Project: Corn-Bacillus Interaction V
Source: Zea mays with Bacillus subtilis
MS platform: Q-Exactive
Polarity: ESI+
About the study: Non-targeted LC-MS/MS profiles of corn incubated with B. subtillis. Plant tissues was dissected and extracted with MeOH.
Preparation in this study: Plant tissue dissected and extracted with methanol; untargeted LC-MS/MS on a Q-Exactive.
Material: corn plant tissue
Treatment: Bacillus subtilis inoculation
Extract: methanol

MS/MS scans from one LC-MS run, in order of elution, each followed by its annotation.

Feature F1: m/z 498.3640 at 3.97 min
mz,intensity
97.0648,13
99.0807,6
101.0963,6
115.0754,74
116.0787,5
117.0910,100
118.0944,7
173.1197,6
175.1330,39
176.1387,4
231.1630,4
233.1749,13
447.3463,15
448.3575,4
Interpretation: Likely formula C24H48O9 ([M+NH4]+, ion C24H52NO9+). Estimated probability 0.91.
Fragment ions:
- 233.1749 C12H25O4+
- 175.1330 C9H19O3+
- 117.0910 C6H13O2+
- 115.0754 C6H11O2+
- 101.0963 C6H13O+
- 99.0807 C6H11O+
- 97.0648 C6H9O+

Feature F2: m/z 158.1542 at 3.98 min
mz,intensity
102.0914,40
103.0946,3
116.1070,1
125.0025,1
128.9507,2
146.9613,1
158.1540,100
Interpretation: Likely formula C9H19NO ([M+H]+, ion C9H20NO+). Estimated probability 0.97.
Fragment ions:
- 158.1540 precursor
- 102.0914 C5H12NO+ (loss of C4H8)

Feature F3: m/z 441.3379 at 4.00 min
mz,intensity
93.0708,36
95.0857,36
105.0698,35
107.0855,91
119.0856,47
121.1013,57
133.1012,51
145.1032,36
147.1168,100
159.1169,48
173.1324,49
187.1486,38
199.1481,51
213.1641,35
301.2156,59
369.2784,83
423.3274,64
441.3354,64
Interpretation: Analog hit: 9-acetyl-17-hydroxy-10,14-dimethyl-20-oxahexacyclo[11.9.0.0<2,10>.0<4,9>.0<14, 19>.0<19,21>]docosane | CC(=O)C12CCCCC1CC1C3CC4OC45CC(O)CCC5(C)C3CCC12C | [M+H]+ | delta +54.0470 | +C4H6. Formula C29H44O3, [M+H]+. Treat the relationship as a lead only.
Fragment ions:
- 441.3354 precursor
- 423.3274 C29H43O2+ (loss of H2O)
- 369.2784 C25H37O2+ (loss of C4H8O)
- 213.1641 C16H21+
- 199.1481 C15H19+
- 187.1486 C14H19+
- 173.1324 C13H17+
- 159.1169 C12H15+
- 147.1168 C11H15+
- 133.1012 C10H13+
- 121.1013 C9H13+
- 119.0856 C9H11+
- 107.0855 C8H11+
- 105.0698 C8H9+
- 95.0857 C7H11+
- 93.0708 C7H9+

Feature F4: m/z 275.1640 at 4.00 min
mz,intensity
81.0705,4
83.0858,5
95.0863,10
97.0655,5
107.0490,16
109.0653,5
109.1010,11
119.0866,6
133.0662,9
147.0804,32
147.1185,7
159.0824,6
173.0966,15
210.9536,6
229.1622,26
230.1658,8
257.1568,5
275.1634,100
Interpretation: Likely formula C17H22O3 ([M+H]+, ion C17H23O3+). Estimated probability 0.95.
Candidates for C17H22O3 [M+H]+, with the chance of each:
- Podocarpic acid, CC1(C(=O)O)CCCC2(C)c3cc(O)ccc3CCC12 (0.48)
- CC1(C(=O)O)CCCC2(C)C3C=CC(=O)C=C3CCC12 (in silico) (0.03)
- other (0.49)
Fragment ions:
- 275.1634 precursor
- 173.0966 C12H13O+ (loss of C5H10O2)
- 147.0804 C10H11O+ (loss of C7H12O2)
- 119.0866 C9H11+ (loss of C8H12O3)
- 109.1010 C8H13+ (loss of C9H10O3)
- 109.0653 C7H9O+ (loss of C10H14O2)
- 107.0490 C7H7O+ (loss of C10H16O2)
- 97.0655 C6H9O+ (loss of C11H14O2)
- 95.0863 C7H11+ (loss of C10H12O3)
- 83.0858 C6H11+ (loss of C11H12O3)
- 81.0705 C6H9+ (loss of C11H14O3)

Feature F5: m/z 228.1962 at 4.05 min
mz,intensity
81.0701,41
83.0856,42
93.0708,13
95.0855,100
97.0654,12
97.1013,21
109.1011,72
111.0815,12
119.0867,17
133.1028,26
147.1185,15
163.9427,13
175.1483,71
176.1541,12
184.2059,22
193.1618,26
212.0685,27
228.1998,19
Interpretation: Ion formula C13H26NO2+; adduct and structure open. Class: Fatty Acyls. Estimated probability 1.00.
Fragment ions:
- 184.2059 C12H26N+ (loss of CO2)
- 175.1483 C13H19+ (loss of 2 H2O + NH3)
- 111.0815 C7H11O+ (loss of C6H15NO)
- 109.1011 C8H13+ (loss of C5H13NO2)
- 97.1013 C7H13+ (loss of C6H13NO2)
- 97.0654 C6H9O+ (loss of C7H17NO)
- 95.0855 C7H11+ (loss of C6H15NO2)
- 93.0708 C7H9+ (loss of C6H17NO2)
- 83.0856 C6H11+ (loss of C7H15NO2)
- 81.0701 C6H9+ (loss of C7H17NO2)

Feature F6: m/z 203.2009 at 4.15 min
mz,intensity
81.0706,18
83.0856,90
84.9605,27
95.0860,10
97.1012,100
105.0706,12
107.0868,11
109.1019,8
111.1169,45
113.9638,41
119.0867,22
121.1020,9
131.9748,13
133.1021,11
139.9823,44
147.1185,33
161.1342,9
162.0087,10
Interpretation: Likely formula C12H26O2 ([M+H]+, ion C12H27O2+). Class: Fatty Acyls. Estimated probability 0.96.
Fragment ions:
- 111.1169 C8H15+ (loss of C4H12O2)
- 109.1019 C8H13+ (loss of C4H14O2)
- 97.1012 C7H13+ (loss of C5H14O2)
- 95.0860 C7H11+ (loss of C5H16O2)
- 83.0856 C6H11+ (loss of C6H16O2)
- 81.0706 C6H9+ (loss of C6H18O2)

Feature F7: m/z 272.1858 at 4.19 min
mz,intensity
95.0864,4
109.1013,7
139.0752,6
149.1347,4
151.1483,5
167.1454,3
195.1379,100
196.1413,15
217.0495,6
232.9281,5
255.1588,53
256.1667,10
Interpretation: Likely formula C14H22O4 ([M+NH4]+, ion C14H26NO4+). Estimated probability 0.99.
Candidates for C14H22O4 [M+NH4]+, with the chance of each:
- CCC1(C(C)C)OC(=O)C(=C(C)OC(C)=O)C1C (0.17)
- CC(C)(C)CC(C)(C)C1=CC(=O)OC1CC(=O)O (0.06)
- CCC1(CC)OC(=O)C(=C(C)OC(C)=O)C1(C)C (0.05)
- other (0.72)
Fragment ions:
- 255.1588 C14H23O4+ (loss of NH3)
- 195.1379 C12H19O2+ (loss of C2H7NO2)
- 151.1483 C11H19+ (loss of C3H7NO4)
- 139.0752 C8H11O2+ (loss of C6H15NO2)
- 109.1013 C8H13+ (loss of C6H13NO4)

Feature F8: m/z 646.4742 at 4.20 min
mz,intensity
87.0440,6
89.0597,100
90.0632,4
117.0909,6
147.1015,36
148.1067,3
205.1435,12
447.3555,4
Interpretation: Likely formula C31H64O12 ([M+NH4]+, ion C31H68NO12+). Estimated probability 0.97.
Candidates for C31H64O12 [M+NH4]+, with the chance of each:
- CC(CO)OCC(C)OCC(C)OCC(C)OCC(C)OCC(C)OCC(C)OCC(C)OCC(C)OCCOCCO (in silico) (0.13)
- COCC(O)COC(C)COC(C)COC(C)COC(C)COC(C)COC(C)COC(C)COC(C)COC(C)CO (0.06)
- CC(O)COC(C)COC(C)COC(C)COC(C)COC(C)COC(C)COC(C)COC(C)COCCOCCO (in silico) (0.03)
- other (0.78)
Fragment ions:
- 205.1435 C10H21O4+
- 147.1015 C7H15O3+
- 117.0909 C6H13O2+
- 89.0597 C4H9O2+
- 87.0440 C4H7O2+

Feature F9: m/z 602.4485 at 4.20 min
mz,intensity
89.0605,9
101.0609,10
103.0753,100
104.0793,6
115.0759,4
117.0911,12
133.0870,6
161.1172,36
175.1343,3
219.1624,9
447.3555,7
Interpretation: Likely formula C29H60O11 ([M+NH4]+, ion C29H64NO11+). Class: Organooxygen compounds. Estimated probability 0.97.
Candidates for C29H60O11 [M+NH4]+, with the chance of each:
- CC(O)COC(C)COC(C)COC(C)COC(C)COC(C)COC(C)COC(C)COC(C)COCCO (in silico) (0.12)
- CCOCC(O)COC(C)COC(C)COC(C)COC(C)COC(C)COC(C)COC(C)COC(C)CO (0.05)
- CC(CO)OCC(C)OCC(C)OCC(C)OCC(C)OCC(C)OCC(C)OCC(C)OCC(C)OCCO (in silico) (0.04)
- other (0.79)
Fragment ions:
- 161.1172 C8H17O3+
- 133.0870 C6H13O3+
- 117.0911 C6H13O2+
- 103.0753 C5H11O2+
- 89.0605 C4H9O2+

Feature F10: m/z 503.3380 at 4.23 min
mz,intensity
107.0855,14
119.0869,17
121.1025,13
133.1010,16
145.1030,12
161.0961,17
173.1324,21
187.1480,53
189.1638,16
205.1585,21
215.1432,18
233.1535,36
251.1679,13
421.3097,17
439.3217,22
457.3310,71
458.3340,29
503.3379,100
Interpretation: Likely formula C30H46O6 ([M+H]+, ion C30H47O6+). Class: Prenol lipids. Estimated probability 0.96.
Fragment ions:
- 503.3379 precursor
- 457.3310 C29H45O4+ (loss of CH2O2)
- 439.3217 C29H43O3+ (loss of CH2O2 + H2O)
- 421.3097 C29H41O2+ (loss of CH6O4)
- 233.1535 C15H21O2+
- 215.1432 C15H19O+
- 205.1585 C14H21O+
- 189.1638 C14H21+
- 187.1480 C14H19+
- 173.1324 C13H17+
- 161.0961 C11H13O+
- 133.1010 C10H13+
- 107.0855 C8H11+

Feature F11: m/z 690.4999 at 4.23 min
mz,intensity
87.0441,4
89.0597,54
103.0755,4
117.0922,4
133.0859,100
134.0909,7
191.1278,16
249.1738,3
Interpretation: Likely formula C33H68O13 ([M+NH4]+, ion C33H72NO13+). Class: Organooxygen compounds. Estimated probability 0.91.
Fragment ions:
- 191.1278 C9H19O4+
- 133.0859 C6H13O3+
- 89.0597 C4H9O2+

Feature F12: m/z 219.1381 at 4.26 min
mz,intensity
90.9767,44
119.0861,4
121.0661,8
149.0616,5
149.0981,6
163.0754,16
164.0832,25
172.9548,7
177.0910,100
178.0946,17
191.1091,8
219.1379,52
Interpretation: Ion formula C14H19O2+; adduct and structure open. Estimated probability 0.97.
Fragment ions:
- 219.1379 precursor
- 177.0910 C11H13O2+ (loss of C3H6)
- 164.0832 C10H12O2+•
- 163.0754 C10H11O2+ (loss of C4H8)

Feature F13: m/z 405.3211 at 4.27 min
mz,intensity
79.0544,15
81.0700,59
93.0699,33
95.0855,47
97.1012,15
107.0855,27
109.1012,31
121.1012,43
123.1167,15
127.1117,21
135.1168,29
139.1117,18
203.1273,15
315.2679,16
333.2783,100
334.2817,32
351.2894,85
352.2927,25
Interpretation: Likely formula C22H44O6 ([M+H]+, ion C22H45O6+). Class: Fatty Acyls. Estimated probability 0.99.
Candidates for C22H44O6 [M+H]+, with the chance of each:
- CCCCCCCC(O)C(O)CCC(O)C(O)CCCCCCCCC(=O)O (in silico) (0.07)
- 3,5,10,14,15-pentahydroxy-12,16-dimethylicosan-2-one, CCCCC(C)C(O)C(O)CC(C)CC(O)CCCCC(O)CC(O)C(C)=O (0.07)
- 9,10,12,13-tetrahydroxydocosanoic acid, CCCCCCCCCC(O)C(O)CC(O)C(O)CCCCCCCC(=O)O (0.07)
- other (0.79)
Fragment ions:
- 351.2894 C22H39O3+ (loss of 3 H2O)
- 333.2783 C22H37O2+ (loss of H8O4)
- 315.2679 C22H35O+ (loss of H10O5)
- 203.1273 C10H19O4+
- 139.1117 C9H15O+
- 135.1168 C10H15+
- 127.1117 C8H15O+
- 123.1167 C9H15+
- 121.1012 C9H13+
- 109.1012 C8H13+
- 107.0855 C8H11+
- 97.1012 C7H13+
- 95.0855 C7H11+
- 93.0699 C7H9+
- 81.0700 C6H9+
- 79.0544 C6H7+

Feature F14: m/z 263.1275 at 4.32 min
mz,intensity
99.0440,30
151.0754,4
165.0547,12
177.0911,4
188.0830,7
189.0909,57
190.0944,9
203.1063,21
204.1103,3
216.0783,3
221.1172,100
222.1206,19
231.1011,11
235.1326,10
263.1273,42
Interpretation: Ion formula C15H19O4+; adduct and structure open. Estimated probability 1.00.
Fragment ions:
- 263.1273 precursor
- 235.1326 C14H19O3+ (loss of CO)
- 231.1011 C14H15O3+ (loss of CH4O)
- 221.1172 C13H17O3+ (loss of C2H2O)
- 203.1063 C13H15O2+ (loss of C2H4O2)
- 189.0909 C12H13O2+ (loss of C3H6O2)
- 177.0911 C11H13O2+ (loss of C4H6O2)
- 165.0547 C9H9O3+ (loss of C6H10O)
- 151.0754 C9H11O2+ (loss of C6H8O2)
- 99.0440 C5H7O2+ (loss of C10H12O2)

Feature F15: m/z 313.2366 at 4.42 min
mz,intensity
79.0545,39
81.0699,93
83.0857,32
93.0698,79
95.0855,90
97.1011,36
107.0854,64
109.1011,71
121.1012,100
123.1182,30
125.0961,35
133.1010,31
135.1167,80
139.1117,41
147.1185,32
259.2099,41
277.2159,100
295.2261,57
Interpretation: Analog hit: FA 18:2;O3 | [M+H-H2O]+ | delta +2.0157 | +H2. Ion formula C18H33O4+. Likely change: two more hydrogens (a reduced form). Treat the relationship as a lead only.
Fragment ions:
- 295.2261 C18H31O3+ (loss of H2O)
- 277.2159 C18H29O2+ (loss of 2 H2O)
- 139.1117 C9H15O+ (loss of C9H18O3)
- 135.1167 C10H15+ (loss of C8H18O4)
- 133.1010 C10H13+ (loss of C8H20O4)
- 125.0961 C8H13O+ (loss of C10H20O3)
- 121.1012 C9H13+ (loss of C9H20O4)
- 109.1011 C8H13+
- 107.0854 C8H11+
- 97.1011 C7H13+
- 95.0855 C7H11+
- 93.0698 C7H9+
- 83.0857 C6H11+
- 81.0699 C6H9+
- 79.0545 C6H7+

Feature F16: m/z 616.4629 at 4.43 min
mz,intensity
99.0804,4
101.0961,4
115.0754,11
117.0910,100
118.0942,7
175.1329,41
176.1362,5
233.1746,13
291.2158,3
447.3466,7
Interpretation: PPG (10), CC(O)COC(C)COC(C)COC(C)COC(C)COC(C)COC(C)COC(C)COC(C)COC(C)CO or a close isomer (C30H62O11, [M+NH4]+). Class: Organooxygen compounds. Estimated probability 0.94.
Candidates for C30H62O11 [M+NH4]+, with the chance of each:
- PPG (10), CC(O)COC(C)COC(C)COC(C)COC(C)COC(C)COC(C)COC(C)COC(C)COC(C)CO (0.48)
- CC(O)COC(C)COC(C)COC(C)COC(C)COCC(C)OCC(C)OCC(C)OCC(C)OCC(C)O (0.10)
- other (0.42)
Fragment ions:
- 233.1746 C12H25O4+
- 175.1329 C9H19O3+
- 117.0910 C6H13O2+
- 115.0754 C6H11O2+
- 101.0961 C6H13O+
- 99.0804 C6H11O+

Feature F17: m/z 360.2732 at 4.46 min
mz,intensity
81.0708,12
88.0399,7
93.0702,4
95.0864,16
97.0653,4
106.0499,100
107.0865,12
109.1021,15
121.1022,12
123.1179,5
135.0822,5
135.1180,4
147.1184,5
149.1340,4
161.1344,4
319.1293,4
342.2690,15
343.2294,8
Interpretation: Likely formula C19H37NO5 ([M+H]+, ion C19H38NO5+). Estimated probability 0.79.
Fragment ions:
- 123.1179 C9H15+
- 121.1022 C9H13+
- 109.1021 C8H13+
- 107.0865 C8H11+
- 106.0499 C3H8NO3+
- 97.0653 C6H9O+
- 95.0864 C7H11+
- 93.0702 C7H9+
- 88.0399 C3H6NO2+
- 81.0708 C6H9+

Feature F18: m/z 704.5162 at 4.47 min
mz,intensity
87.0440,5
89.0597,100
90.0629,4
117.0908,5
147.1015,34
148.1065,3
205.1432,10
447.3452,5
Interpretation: Likely formula C34H70O13 ([M+NH4]+, ion C34H74NO13+). Class: Organooxygen compounds. Estimated probability 0.95.
Fragment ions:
- 205.1432 C10H21O4+
- 147.1015 C7H15O3+
- 117.0908 C6H13O2+
- 89.0597 C4H9O2+
- 87.0440 C4H7O2+

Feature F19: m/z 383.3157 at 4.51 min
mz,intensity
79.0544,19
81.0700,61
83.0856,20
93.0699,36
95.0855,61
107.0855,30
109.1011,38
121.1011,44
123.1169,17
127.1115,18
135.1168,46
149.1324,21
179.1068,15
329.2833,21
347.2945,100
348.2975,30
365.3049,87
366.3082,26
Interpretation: Likely formula C23H42O4 ([M+H]+, ion C23H43O4+). Estimated probability 0.88.
Fragment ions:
- 365.3049 C23H41O3+ (loss of H2O)
- 347.2945 C23H39O2+ (loss of 2 H2O)
- 329.2833 C23H37O+ (loss of 3 H2O)
- 179.1068 C11H15O2+
- 149.1324 C11H17+
- 135.1168 C10H15+
- 127.1115 C8H15O+
- 123.1169 C9H15+
- 121.1011 C9H13+
- 109.1011 C8H13+
- 107.0855 C8H11+
- 95.0855 C7H11+
- 93.0699 C7H9+
- 83.0856 C6H11+
- 81.0700 C6H9+
- 79.0544 C6H7+

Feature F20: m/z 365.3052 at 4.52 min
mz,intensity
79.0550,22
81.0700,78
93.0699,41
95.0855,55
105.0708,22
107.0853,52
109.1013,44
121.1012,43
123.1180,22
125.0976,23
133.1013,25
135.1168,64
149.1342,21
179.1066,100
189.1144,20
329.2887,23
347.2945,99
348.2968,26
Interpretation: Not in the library, but it fragments like FA 20:2 offset by +56.0262 = +C3H4O. So [M+H]+ of C23H40O3. The scaffold is a hypothesis. Possibly an in-source product of F19.
Fragment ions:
- 347.2945 C23H39O2+ (loss of H2O)
- 179.1066 C11H15O2+ (loss of C12H26O)
- 135.1168 C10H15+
- 133.1013 C10H13+
- 121.1012 C9H13+
- 109.1013 C8H13+
- 107.0853 C8H11+
- 105.0708 C8H9+
- 95.0855 C7H11+
- 93.0699 C7H9+
- 81.0700 C6H9+
- 79.0550 C6H7+

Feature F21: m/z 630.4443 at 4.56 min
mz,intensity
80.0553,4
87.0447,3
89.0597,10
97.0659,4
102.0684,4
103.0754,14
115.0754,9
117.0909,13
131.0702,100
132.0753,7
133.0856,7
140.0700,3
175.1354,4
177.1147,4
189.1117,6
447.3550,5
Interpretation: Likely formula C30H60O12 ([M+NH4]+, ion C30H64NO12+). Estimated probability 0.93.
Candidates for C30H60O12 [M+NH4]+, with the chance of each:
- CC(O)COC(C)COC(C)COC(C)COC(C)COC(C)COC(C)COC(C)COC(C)COC(C)C(=O)O (in silico) (0.09)
- CC(O)COC(C)COC(C)COC(C)COC(C)COC(C)COC(C)COC(C)COC(C)COCCC(=O)O (0.06)
- other (0.85)
Fragment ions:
- 189.1117 C9H17O4+
- 133.0856 C6H13O3+
- 131.0702 C6H11O3+
- 117.0909 C6H13O2+
- 115.0754 C6H11O2+
- 103.0754 C5H11O2+
- 89.0597 C4H9O2+

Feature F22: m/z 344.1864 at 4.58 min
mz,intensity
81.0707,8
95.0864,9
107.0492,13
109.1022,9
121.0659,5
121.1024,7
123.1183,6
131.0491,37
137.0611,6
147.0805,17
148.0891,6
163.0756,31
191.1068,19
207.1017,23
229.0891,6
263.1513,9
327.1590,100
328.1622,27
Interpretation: Likely formula C20H22O4 ([M+NH4]+, ion C20H26NO4+). Estimated probability 0.94.
Fragment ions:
- 327.1590 C20H23O4+ (loss of NH3)
- 207.1017 C12H15O3+ (loss of C8H11NO)
- 191.1068 C12H15O2+ (loss of C8H11NO2)
- 163.0756 C10H11O2+ (loss of C10H15NO2)
- 147.0805 C10H11O+ (loss of C10H15NO3)
- 131.0491 C9H7O+
- 121.0659 C8H9O+
- 109.1022 C8H13+
- 107.0492 C7H7O+
- 95.0864 C7H11+
- 81.0707 C6H9+

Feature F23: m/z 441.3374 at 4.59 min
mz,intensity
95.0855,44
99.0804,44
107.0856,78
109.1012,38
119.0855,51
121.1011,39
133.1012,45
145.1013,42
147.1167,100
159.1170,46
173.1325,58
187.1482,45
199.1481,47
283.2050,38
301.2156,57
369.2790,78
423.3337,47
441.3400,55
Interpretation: Level 3: related to the [M+H]+ ion of 9-acetyl-17-hydroxy-10,14-dimethyl-20-oxahexacyclo[11.9.0.0<2,10>.0<4,9>.0<14, 19>.0<19,21>]docosane, CC(=O)C12CCCCC1CC1C3CC4OC45CC(O)CCC5(C)C3CCC12C, with +C4H6 (+54.0470 Da). So [M+H]+ of C29H44O3. Treat the relationship as a lead only.
Fragment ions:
- 441.3400 precursor
- 369.2790 C25H37O2+ (loss of C4H8O)
- 199.1481 C15H19+
- 187.1482 C14H19+
- 173.1325 C13H17+
- 159.1170 C12H15+
- 147.1167 C11H15+
- 145.1013 C11H13+
- 133.1012 C10H13+
- 121.1011 C9H13+
- 119.0855 C9H11+
- 109.1012 C8H13+
- 107.0856 C8H11+
- 95.0855 C7H11+

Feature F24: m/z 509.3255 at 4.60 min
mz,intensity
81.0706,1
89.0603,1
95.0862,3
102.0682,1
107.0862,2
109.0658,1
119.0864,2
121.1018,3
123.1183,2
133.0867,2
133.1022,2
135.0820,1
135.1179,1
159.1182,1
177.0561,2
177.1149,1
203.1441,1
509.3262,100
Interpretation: Likely formula C30H46O5 ([M+Na]+, ion C30H46NaO5+). This ion alone may not settle the call. Estimated probability 0.92.
Fragment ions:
- 509.3262 precursor
- 203.1441 C14H19O+
- 135.1179 C10H15+
- 133.1022 C10H13+
- 121.1018 C9H13+
- 119.0864 C9H11+
- 109.0658 C7H9O+
- 107.0862 C8H11+
- 95.0862 C7H11+
- 81.0706 C6H9+

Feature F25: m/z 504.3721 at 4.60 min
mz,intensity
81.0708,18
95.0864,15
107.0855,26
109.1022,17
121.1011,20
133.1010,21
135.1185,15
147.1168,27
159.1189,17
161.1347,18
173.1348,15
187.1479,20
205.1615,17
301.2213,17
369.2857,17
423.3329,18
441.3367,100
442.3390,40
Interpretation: Likely formula C30H46O5 ([M+NH4]+, ion C30H50NO5+). Estimated probability 0.95.
Fragment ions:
- 441.3367 C29H45O3+ (loss of CH5NO2)
- 423.3329 C25H45NO4+•
- 187.1479 C14H19+
- 147.1168 C11H15+
- 133.1010 C10H13+
- 121.1011 C9H13+
- 109.1022 C8H13+
- 107.0855 C8H11+
- 95.0864 C7H11+
- 81.0708 C6H9+

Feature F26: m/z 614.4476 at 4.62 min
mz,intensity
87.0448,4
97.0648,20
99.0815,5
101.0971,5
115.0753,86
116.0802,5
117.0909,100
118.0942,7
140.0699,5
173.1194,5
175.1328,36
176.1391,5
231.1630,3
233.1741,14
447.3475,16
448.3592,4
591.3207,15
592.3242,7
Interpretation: Likely formula C30H60O11 ([M+NH4]+, ion C30H64NO11+). Class: Organooxygen compounds. Estimated probability 0.94.
Candidates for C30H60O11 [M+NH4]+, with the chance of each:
- CC(O)COC(C)COC(C)COC(C)COC(C)COC(C)COC(C)COC(C)COC(C)COCC1CO1 (in silico) (0.14)
- CC(CO)OCC(C)OCC(C)OCC(C)OCC(C)OCC(C)OCC(C)OCC(C)OCC(C)OCC1CO1 (in silico) (0.03)
- other (0.83)
Fragment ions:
- 233.1741 C12H25O4+
- 175.1328 C9H19O3+
- 117.0909 C6H13O2+
- 115.0753 C6H11O2+
- 101.0971 C6H13O+
- 99.0815 C6H11O+
- 97.0648 C6H9O+

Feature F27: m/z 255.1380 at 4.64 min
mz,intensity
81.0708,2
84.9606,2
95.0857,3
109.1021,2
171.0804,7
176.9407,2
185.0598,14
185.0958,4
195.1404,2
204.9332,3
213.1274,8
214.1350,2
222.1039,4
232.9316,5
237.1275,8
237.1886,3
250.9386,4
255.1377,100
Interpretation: Best ion formula, uncertain: C17H19O2+. Estimated probability 0.81.
Fragment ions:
- 255.1377 precursor
- 237.1275 C17H17O+ (loss of H2O)
- 222.1039 C16H14O+•
- 214.1350 C15H18O+•
- 213.1274 C15H17O+ (loss of C2H2O)
- 185.0958 C13H13O+ (loss of C4H6O)
- 185.0598 C12H9O2+ (loss of C5H10)
- 171.0804 C12H11O+ (loss of C5H8O)
- 109.1021 C8H13+ (loss of C9H6O2)
- 95.0857 C7H11+ (loss of C10H8O2)
- 81.0708 C6H9+ (loss of C11H10O2)

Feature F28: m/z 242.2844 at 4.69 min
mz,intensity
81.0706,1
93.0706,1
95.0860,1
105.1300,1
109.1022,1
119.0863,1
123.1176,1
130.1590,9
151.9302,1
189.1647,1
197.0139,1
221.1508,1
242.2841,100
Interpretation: Ion formula C16H36N+; adduct and structure open. Class: Organonitrogen compounds. Estimated probability 1.00.
Fragment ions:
- 242.2841 precursor
- 130.1590 C8H20N+ (loss of C8H16)

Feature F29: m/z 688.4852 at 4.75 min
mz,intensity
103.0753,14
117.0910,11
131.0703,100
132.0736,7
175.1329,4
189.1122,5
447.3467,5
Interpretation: Likely formula C33H66O13 ([M+NH4]+, ion C33H70NO13+). Estimated probability 0.97.
Candidates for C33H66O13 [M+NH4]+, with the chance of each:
- CC(O)COC(C)COC(C)COC(C)COC(C)COC(C)COC(C)COC(C)COC(C)COC(C)COC(C)C(=O)O (in silico) (0.12)
- CC(O)COC(C)COC(C)COC(C)COC(C)COC(C)COC(C)COC(C)COC(C)COC(C)COCCC(=O)O (0.06)
- other (0.82)
Fragment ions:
- 189.1122 C9H17O4+
- 175.1329 C9H19O3+
- 131.0703 C6H11O3+
- 117.0910 C6H13O2+
- 103.0753 C5H11O2+
